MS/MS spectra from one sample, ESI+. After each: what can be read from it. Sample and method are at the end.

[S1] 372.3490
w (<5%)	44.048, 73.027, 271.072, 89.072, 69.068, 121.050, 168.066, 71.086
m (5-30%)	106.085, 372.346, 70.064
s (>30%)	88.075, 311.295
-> C22H46NO3+; most likely C22H45NO3 as [M+H]+. No structure assigned. It comes off at 486 s.
Candidates for C22H45NO3 [M+H]+, with the chance of each: N,N-bis(2-hydroxyethyl)octadecanamide, CCCCCCCCCCCCCCCCCC(=O)N(CCO)CCO (28%); 2-(2-hydroxyethylamino)ethyl octadecanoate, CCCCCCCCCCCCCCCCCC(=O)OCCNCCO (24%); other (48%)

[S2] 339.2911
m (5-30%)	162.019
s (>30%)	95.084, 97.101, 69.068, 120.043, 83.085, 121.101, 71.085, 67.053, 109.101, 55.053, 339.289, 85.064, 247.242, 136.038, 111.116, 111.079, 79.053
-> Composition C21H39O3+; not identified further. It comes off at 428 s.

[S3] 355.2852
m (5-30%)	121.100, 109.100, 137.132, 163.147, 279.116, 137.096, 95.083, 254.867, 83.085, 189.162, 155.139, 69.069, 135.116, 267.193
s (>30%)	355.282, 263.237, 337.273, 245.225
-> C21H38O4, [M+H]+: MG 18:2 or an isomer (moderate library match). It comes off at 495 s.

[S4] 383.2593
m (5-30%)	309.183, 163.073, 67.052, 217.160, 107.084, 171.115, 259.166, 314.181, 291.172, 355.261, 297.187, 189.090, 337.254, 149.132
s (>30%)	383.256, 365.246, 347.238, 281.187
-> Composition C25H35O3+; not identified further. It comes off at 471 s.
Candidates, with the chance of each: Ophiobolin A, CC(C)=CC1CC(C)C2(CCC3(C)CC4C(C(=O)CC4(C)O)C(C=O)=CCC32)O1 as [M+H-H2O]+ (16%); Anhydroophiobolin A, CC(C)=CC1CC(C)C2(CCC3(C)CC4C(C)=CC(=O)C4C(C=O)=CCC32)O1 as [M+H]+ (3%); other (81%)

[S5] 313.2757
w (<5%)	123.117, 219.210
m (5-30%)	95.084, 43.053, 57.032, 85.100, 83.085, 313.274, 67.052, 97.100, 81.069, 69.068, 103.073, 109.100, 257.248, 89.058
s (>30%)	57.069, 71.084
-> Composition C19H37O3+; not identified further. Likely class: Glycerolipids. It comes off at 511 s.

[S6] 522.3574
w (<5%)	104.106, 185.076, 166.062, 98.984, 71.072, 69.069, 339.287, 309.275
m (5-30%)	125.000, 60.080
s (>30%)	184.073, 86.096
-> Level 3: LPC 18:1 | C26H52NO7P | [M+H]+. It comes off at 432 s.

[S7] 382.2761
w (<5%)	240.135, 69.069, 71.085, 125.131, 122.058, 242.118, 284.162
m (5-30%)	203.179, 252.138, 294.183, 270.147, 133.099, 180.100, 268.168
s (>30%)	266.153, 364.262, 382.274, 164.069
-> Composition C25H36NO2+; not identified further. It comes off at 531 s.

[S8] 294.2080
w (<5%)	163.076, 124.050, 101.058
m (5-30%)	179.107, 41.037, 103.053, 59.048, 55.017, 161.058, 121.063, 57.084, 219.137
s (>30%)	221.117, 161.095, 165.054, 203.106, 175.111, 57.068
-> Composition C17H28NO3+; not identified further. It comes off at 453 s.

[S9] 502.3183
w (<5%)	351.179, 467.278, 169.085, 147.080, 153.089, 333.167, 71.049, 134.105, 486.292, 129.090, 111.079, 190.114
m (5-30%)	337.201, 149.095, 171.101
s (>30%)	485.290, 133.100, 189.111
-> Composition C29H44NO6+; not identified further. It comes off at 521 s.

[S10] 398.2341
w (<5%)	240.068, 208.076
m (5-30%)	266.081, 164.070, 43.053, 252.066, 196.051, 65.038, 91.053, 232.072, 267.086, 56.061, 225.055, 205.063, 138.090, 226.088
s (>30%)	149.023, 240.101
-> Formula C24H31NO4, ion [M+H]+. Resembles Diethylamino hydroxybenzoyl hexyl benzoate (CCCCCCOC(=O)c1ccccc1C(=O)c1ccc(N(CC)CC)cc1O) but not peak for peak; possibly an isomer. It comes off at 542 s.

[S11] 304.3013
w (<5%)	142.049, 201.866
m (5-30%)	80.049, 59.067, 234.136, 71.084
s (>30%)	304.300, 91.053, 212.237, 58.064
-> Benzododecinium, CCCCCCCCCCCC[N+](C)(C)Cc1ccccc1 or a close isomer (C21H38N, [M]+). Likely class: Benzene and substituted derivatives. It comes off at 445 s.
Candidates for C21H38N [M]+, with the chance of each: Benzododecinium, CCCCCCCCCCCC[N+](C)(C)Cc1ccccc1 (94%); other (6%)

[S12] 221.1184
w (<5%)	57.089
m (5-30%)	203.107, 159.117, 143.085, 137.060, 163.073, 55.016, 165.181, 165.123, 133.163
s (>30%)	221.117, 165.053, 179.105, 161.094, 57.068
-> Composition C13H17O3+; not identified further. It comes off at 453 s.

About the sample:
Species: Aspergillus parvulus
Acquired on: 6545 Q-TOF LC/MS
Setting: agar plate screening
Strain: IBT 22039
Medium: malt extract autolysate agar (Oxoid)
Title: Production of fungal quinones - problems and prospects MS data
